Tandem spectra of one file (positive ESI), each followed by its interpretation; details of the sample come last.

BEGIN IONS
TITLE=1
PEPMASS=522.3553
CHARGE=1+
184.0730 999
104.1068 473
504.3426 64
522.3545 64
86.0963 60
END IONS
Lipid: LPC 18:1 (C26H52NO7P, [M+H]+). RT = 7.3 min Energy setting: 27.5.
Peaks:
  86.0963: C5H12N+
  104.1068: C5H14NO+
  504.3426: C26H51NO6P+ (H2O lost)
  522.3545: precursor

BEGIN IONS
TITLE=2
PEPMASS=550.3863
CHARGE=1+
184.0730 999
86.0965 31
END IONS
[M+H]+ of LPC 20:1, C28H56NO7P. (p = 0.98). RT = 7.2 min Energy setting: 27.5.

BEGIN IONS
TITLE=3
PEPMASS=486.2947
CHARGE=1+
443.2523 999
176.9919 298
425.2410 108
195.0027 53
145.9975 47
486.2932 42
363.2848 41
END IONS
[M+Na]+ of LPE O-18:2, C23H46NO6P. (p = 0.90). RT = 7.2 min Energy setting: 27.5.
Peaks:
  145.9975: C2H6NNaO3P+
  176.9919: C3H7NaO5P+
  195.0027: C3H9NaO6P+
  425.2410: C21H39NaO5P+ (C2H7NO lost)
  443.2523: C21H41NaO6P+ (C2H5N lost)
  486.2932: precursor

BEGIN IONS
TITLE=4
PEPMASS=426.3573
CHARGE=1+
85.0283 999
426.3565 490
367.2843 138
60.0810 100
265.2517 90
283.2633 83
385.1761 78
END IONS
Composition C25H48NO4+; not identified further. Class: Fatty Acyls. (p = 1.00). RT = 7.3 min Energy setting: 27.5.
Peaks:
  60.0810: C3H10N+
  85.0283: C4H5O2+
  265.2517: C18H33O+
  283.2633: C18H35O2+
  367.2843: C22H39O4+ (C3H9N lost)
  426.3565: precursor

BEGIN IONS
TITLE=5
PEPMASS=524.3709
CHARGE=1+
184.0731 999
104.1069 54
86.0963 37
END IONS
Composition C26H55NO7P+; not identified further. Class: Glycerophospholipids. (p = 1.00). RT = 7.3 min Energy setting: 27.5.
Peaks:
  104.1069: C5H14NO+

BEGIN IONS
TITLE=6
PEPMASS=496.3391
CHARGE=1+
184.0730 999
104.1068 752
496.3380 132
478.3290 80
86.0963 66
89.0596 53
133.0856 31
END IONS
Lipid: LPC 16:0 (C24H50NO7P, [M+H]+). RT = 7.3 min Energy setting: 27.5.
Peaks:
  86.0963: C5H12N+
  104.1068: C5H14NO+
  478.3290: C24H49NO6P+ (H2O lost)
  496.3380: precursor

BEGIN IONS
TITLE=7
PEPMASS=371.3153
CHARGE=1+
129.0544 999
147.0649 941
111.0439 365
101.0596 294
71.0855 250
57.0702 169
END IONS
Putatively Di(2-ethylhexyl) adipate (C22H42O4, [M+H]+): CCCCC(CC)COC(=O)CCCCC(=O)OCC(CC)CCCC Stereochemistry is not determined. RT = 7.3 min Energy setting: 27.5.
Peaks:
  57.0702: C4H9+
  71.0855: C5H11+
  101.0596: C5H9O2+
  111.0439: C6H7O2+
  129.0544: C6H9O3+
  147.0649: C6H11O4+

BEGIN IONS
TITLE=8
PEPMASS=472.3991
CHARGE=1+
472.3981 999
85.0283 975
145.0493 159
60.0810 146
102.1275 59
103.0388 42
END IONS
[M+H]+ of CAR 20:0;O, C27H53NO5 (rule-based lipid annotation). RT = 7.2 min Energy setting: 27.5.
Peaks:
  60.0810: C3H10N+
  85.0283: C4H5O2+
  102.1275: C6H16N+
  103.0388: C4H7O3+
  145.0493: C6H9O4+
  472.3981: precursor

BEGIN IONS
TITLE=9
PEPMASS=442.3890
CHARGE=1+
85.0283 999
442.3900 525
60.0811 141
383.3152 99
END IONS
Level 3: CAR 19:0 | C26H51NO4 | [M+H]+. RT = 7.3 min Energy setting: 27.5.
Peaks:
  60.0811: C3H10N+
  85.0283: C4H5O2+
  383.3152: C23H43O4+ (C3H9N lost)
  442.3900: precursor

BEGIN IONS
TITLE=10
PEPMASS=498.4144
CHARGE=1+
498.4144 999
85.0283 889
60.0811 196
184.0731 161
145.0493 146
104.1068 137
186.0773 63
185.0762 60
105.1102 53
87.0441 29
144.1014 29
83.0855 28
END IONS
[M+H]+ of CAR 22:1;O, C29H55NO5 (rule-based lipid annotation). Only the carbons, unsaturation and extra oxygens of the chain are known. RT = 7.3 min Energy setting: 27.5.
Peaks:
  60.0811: C3H10N+
  85.0283: C4H5O2+
  104.1068: C5H14NO+
  145.0493: C6H9O4+
  498.4144: precursor

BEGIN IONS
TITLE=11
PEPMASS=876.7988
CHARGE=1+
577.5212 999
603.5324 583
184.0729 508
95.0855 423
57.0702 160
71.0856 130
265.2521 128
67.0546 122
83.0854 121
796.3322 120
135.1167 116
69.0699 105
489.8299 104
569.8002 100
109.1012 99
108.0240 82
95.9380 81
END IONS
Level 3: TG 52:2 | C55H102O6 | [M+NH4]+. Sum composition; the individual chains are not resolved. RT = 7.2 min Energy setting: 27.5.
Peaks:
  57.0702: C4H9+
  67.0546: C5H7+
  69.0699: C5H9+
  71.0856: C5H11+
  83.0854: C6H11+
  95.0855: C7H11+
  109.1012: C8H13+
  135.1167: C10H15+
  265.2521: C18H33O+
  603.5324: C39H71O4+

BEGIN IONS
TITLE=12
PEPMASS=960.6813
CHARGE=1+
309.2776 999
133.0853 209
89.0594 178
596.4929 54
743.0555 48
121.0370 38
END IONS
No confident match or formula. RT = 7.2 min Energy setting: 27.5.

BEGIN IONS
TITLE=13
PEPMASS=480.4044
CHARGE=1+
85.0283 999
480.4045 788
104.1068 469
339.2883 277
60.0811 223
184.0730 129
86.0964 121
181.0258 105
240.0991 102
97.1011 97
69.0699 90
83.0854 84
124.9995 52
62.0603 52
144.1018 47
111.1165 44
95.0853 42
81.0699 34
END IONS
Composition C29H54NO4+; not identified further. Class: Fatty Acyls. (p = 0.98). RT = 7.2 min Energy setting: 27.5.
Peaks:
  60.0811: C3H10N+
  62.0603: C2H8NO+
  69.0699: C5H9+
  83.0854: C6H11+
  85.0283: C4H5O2+
  86.0964: C5H12N+
  95.0853: C7H11+
  97.1011: C7H13+
  104.1068: C5H14NO+
  111.1165: C8H15+
  144.1018: C7H14NO2+
  339.2883: C21H39O3+
  480.4045: precursor

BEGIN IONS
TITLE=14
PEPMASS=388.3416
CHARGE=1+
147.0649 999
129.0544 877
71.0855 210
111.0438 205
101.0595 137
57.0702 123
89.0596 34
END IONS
Composition C22H46NO4+; not identified further. Class: Fatty Acyls. (p = 1.00). RT = 7.3 min Energy setting: 27.5.
Peaks:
  57.0702: C4H9+
  71.0855: C5H11+
  101.0595: C5H9O2+
  111.0438: C6H7O2+
  129.0544: C6H9O3+
  147.0649: C6H11O4+

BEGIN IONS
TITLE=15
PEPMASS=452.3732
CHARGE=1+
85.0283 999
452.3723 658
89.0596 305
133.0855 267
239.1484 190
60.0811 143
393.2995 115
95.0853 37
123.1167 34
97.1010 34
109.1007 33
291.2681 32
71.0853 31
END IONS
[M+H]+ of CAR 20:2, C27H49NO4 (rule-based lipid annotation). RT = 7.3 min Energy setting: 27.5.
Peaks:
  60.0811: C3H10N+
  85.0283: C4H5O2+
  393.2995: C24H41O4+ (C3H9N lost)
  452.3723: precursor

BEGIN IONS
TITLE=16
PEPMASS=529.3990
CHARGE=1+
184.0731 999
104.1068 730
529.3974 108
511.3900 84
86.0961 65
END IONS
Level 4: C32H53N2O4+. RT = 7.3 min Energy setting: 27.5.
Peaks:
  86.0961: C5H12N+
  104.1068: C5H14NO+
  511.3900: C32H51N2O3+ (H2O lost)
  529.3974: precursor

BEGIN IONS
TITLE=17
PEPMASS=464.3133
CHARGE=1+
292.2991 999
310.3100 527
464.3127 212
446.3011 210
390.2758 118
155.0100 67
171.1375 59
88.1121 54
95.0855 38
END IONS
Ion C23H47NO6P+, likely [M+H]+ of C23H46NO6P; structure open. Class: Glycerophospholipids. (p = 0.96). RT = 7.3 min Energy setting: 27.5.
Peaks:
  88.1121: C5H14N+
  155.0100: C3H8O5P+
  171.1375: C10H19O2+
  292.2991: C20H38N+
  310.3100: C20H40NO+
  390.2758: C20H41NO4P+ (C3H6O2 lost)
  446.3011: C23H45NO5P+ (H2O lost)
  464.3127: precursor
Ranked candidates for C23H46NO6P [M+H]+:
  CCCCCC=CCC=CCCCCCCCCNCCOP(=O)(O)OCC(O)CO (in silico): 13%
  none of these: 87%

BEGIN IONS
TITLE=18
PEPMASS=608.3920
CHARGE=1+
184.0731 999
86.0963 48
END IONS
Composition C30H59NO9P+; not identified further. Class: Glycerophospholipids. (p = 0.96). RT = 7.2 min Energy setting: 27.5.
Peaks:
  86.0963: C5H12N+

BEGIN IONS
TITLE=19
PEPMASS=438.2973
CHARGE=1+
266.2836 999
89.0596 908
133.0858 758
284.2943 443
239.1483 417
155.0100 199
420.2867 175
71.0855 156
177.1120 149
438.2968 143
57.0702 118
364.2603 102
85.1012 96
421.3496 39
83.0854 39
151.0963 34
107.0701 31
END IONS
[M+H]+ of C21H44NO6P. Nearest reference: LPE O-16:1; the fit is partial. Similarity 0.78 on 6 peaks. RT = 7.4 min Energy setting: 27.5.
Peaks:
  85.1012: C6H13+
  266.2836: C18H36N+
  284.2943: C18H38NO+
  438.2968: precursor

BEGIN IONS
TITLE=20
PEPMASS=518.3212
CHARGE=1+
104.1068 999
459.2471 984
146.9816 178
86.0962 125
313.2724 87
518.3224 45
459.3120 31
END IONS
LPC 16:0, C24H50NO7P, [M+Na]+ (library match). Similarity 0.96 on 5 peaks. RT = 7.2 min Energy setting: 27.5.
Peaks:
  86.0962: C5H12N+
  104.1068: C5H14NO+
  146.9816: C2H5NaO4P+
  313.2724: C19H37O3+
  459.2471: C21H41NaO7P+ (C3H9N lost)
  518.3224: precursor

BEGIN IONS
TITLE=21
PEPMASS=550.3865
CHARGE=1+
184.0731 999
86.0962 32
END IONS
[M+H]+ of LPC 20:1, C28H56NO7P. (p = 0.98). RT = 7.4 min Energy setting: 27.5.

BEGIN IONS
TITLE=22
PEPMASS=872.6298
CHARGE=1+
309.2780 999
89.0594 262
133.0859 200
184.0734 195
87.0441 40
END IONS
Ion C44H90NO15+, likely [M+NH4]+ of C44H86O15; structure open. (p = 0.91). RT = 7.3 min Energy setting: 27.5.
Peaks:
  89.0594: C4H9O2+
  133.0859: C6H13O3+
  309.2780: C20H37O2+
Ranked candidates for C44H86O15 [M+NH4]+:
  CCCCCCCCC=CCCCCCCCC(=O)OCCOCCOCCOCCOCCOCCOCCOCCOCCOCCOCCOCCOCCO (in silico): 20%
  none of these: 80%

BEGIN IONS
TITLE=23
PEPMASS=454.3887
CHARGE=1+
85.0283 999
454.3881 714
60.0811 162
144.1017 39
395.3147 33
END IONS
Lipid: CAR 20:1 (C27H51NO4, [M+H]+). Double-bond position and branching are not determined. RT = 7.3 min Energy setting: 27.5.
Peaks:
  60.0811: C3H10N+
  85.0283: C4H5O2+
  454.3881: precursor

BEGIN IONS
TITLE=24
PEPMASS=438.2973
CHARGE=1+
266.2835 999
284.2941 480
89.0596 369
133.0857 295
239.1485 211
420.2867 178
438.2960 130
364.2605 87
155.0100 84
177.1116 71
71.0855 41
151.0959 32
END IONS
Level 3: C21H44NO6P | [M+H]+ | LPE O-16:1 or isomer. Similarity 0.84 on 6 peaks. RT = 7.2 min Energy setting: 27.5.
Peaks:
  266.2835: C18H36N+
  284.2941: C18H38NO+
  438.2960: precursor

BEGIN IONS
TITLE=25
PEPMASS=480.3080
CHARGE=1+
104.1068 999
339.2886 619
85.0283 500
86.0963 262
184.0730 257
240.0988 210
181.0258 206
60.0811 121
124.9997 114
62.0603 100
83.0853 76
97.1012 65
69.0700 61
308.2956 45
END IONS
Composition C23H47NO7P+; not identified further. Class: Glycerophospholipids. (p = 1.00). RT = 7.2 min Energy setting: 27.5.
Peaks:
  60.0811: C3H10N+
  62.0603: C2H8NO+
  69.0700: C5H9+
  83.0853: C6H11+
  85.0283: C4H5O2+
  86.0963: C5H12N+
  97.1012: C7H13+
  104.1068: C5H14NO+
  124.9997: C2H6O4P+
  181.0258: C5H10O5P+
  240.0988: C8H19NO5P+
  308.2956: C20H38NO+
  339.2886: C21H39O3+

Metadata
MS platform: Thermo Q Exactive Orbitrap
Run type: pooled QC
Method: positive mode
Sample: genotype: WT; sample source: Heart; treatment: High Fat Diet; material: Heart
Dataset: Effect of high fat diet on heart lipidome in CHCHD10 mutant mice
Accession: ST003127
